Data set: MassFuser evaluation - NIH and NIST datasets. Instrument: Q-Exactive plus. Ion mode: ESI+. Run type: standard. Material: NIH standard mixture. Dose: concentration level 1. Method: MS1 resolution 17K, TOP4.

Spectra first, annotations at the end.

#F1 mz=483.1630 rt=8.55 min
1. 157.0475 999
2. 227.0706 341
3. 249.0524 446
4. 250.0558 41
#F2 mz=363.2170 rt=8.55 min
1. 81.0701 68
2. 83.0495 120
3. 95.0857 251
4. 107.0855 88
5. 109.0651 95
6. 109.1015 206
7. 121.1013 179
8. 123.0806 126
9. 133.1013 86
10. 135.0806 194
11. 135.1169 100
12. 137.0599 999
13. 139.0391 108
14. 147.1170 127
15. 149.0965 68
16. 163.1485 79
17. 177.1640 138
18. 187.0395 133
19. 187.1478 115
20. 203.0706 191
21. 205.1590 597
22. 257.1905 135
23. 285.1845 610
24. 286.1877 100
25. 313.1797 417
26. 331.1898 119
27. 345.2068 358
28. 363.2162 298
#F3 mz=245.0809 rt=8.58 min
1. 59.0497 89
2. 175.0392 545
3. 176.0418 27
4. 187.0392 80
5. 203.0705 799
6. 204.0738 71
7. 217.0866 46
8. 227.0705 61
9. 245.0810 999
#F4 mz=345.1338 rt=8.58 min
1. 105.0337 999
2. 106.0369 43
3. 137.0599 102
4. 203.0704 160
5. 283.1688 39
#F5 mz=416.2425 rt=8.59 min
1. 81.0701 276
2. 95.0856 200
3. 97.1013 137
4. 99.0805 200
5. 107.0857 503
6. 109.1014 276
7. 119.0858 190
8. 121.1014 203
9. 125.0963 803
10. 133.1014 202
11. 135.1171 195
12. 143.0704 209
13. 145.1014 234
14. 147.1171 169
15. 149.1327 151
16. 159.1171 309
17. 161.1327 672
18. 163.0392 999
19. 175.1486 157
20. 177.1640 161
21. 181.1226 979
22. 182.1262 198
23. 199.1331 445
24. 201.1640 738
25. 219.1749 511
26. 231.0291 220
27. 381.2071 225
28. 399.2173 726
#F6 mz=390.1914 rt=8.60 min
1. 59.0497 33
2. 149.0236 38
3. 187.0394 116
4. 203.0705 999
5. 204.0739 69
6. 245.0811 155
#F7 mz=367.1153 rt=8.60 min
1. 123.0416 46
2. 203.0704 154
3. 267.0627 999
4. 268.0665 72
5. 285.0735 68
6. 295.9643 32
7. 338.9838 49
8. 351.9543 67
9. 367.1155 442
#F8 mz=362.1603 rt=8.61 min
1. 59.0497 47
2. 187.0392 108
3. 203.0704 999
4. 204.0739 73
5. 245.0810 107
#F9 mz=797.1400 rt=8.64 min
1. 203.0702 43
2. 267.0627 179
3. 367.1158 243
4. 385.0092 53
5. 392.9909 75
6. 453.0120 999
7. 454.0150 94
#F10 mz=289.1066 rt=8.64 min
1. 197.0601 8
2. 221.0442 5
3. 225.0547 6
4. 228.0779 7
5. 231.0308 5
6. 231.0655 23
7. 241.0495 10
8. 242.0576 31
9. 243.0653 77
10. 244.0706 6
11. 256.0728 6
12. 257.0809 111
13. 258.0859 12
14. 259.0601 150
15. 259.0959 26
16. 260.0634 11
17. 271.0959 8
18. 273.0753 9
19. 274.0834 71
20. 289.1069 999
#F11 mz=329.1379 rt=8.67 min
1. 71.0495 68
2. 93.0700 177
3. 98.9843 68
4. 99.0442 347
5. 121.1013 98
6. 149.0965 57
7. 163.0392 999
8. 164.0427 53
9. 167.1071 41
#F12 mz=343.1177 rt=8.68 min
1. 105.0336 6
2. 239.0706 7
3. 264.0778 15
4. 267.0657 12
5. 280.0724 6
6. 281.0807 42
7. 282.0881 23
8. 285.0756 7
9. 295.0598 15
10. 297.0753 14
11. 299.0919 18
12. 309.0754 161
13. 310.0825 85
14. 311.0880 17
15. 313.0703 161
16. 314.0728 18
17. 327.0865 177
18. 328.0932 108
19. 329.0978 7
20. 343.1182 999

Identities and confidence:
F1 (483.1630): C24H28NaO9+; most likely C24H28O9 as [M+Na]+. No structure assigned. Likely class: Coumarins and derivatives.
F2 (363.2170): C21H31O5+; most likely C21H30O5 as [M+H]+. No structure assigned.
F3 (245.0809): The ion is C14H13O4+. Likely class: Coumarins and derivatives. (p = 1.00)
F4 (345.1338): C19H21O6+; most likely C19H20O6 as [M+H]+. No structure assigned.
F5 (416.2425): C24H34NO5+; most likely C24H30O5 as [M+NH4]+. No structure assigned.
F6 (390.1914): The ion is C21H28NO6+. Likely class: Coumarins and derivatives.
F7 (367.1153): The ion is C19H20NaO6+. Likely class: Coumarins and derivatives. (p = 1.00)
F8 (362.1603): Lasepitin, C19H20O6, [M+NH4]+, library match (level 2). SMILES CC=C(C)C(=O)OC1c2c(ccc3ccc(=O)oc23)OC(C)(C)C1O. Class: Phenylpropanoids and polyketides / Coumarins and derivatives.
F9 (797.1400): No confident match or formula.
F10 (289.1066): [M+H]+ of 5,10-dimethoxy-2,2-dimethylpyrano[3,2-g]chromen-8-one (C16H16O5); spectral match. COc1c2c(c(OC)c3oc(=O)ccc13)OC(C)(C)C=C2
F11 (329.1379): Level 3: related to the [M+H]+ ion of 7-[(E)-3-methyl-4-(4-methyl-5-oxo-2H-furan-2-yl)but-2-enoxy]chromen-2-one, CC(=CCOc1ccc2ccc(=O)oc2c1)CC1C=C(C)C(=O)O1, with +H2 (+2.0157 Da). Likely C19H20O5, observed as [M+H]+. Probably two more hydrogens (a reduced form); the site is not known. Treat the relationship as a lead only.
F12 (343.1177): [M+H]+ of C19H18O6: Scutellarein tetramethyl ether, COc1ccc(-c2cc(=O)c3c(OC)c(OC)c(OC)cc3o2)cc1, or an isomer much like it. Likely class: Flavonoids.
Chance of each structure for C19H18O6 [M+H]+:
- Scutellarein tetramethyl ether, COc1ccc(-c2cc(=O)c3c(OC)c(OC)c(OC)cc3o2)cc1 39%
- 2-(4-hydroxy-3-methylphenyl)-5,6,7-trimethoxychromen-4-one, COc1cc2oc(-c3ccc(O)c(C)c3)cc(=O)c2c(OC)c1OC 3%
- not listed 58%
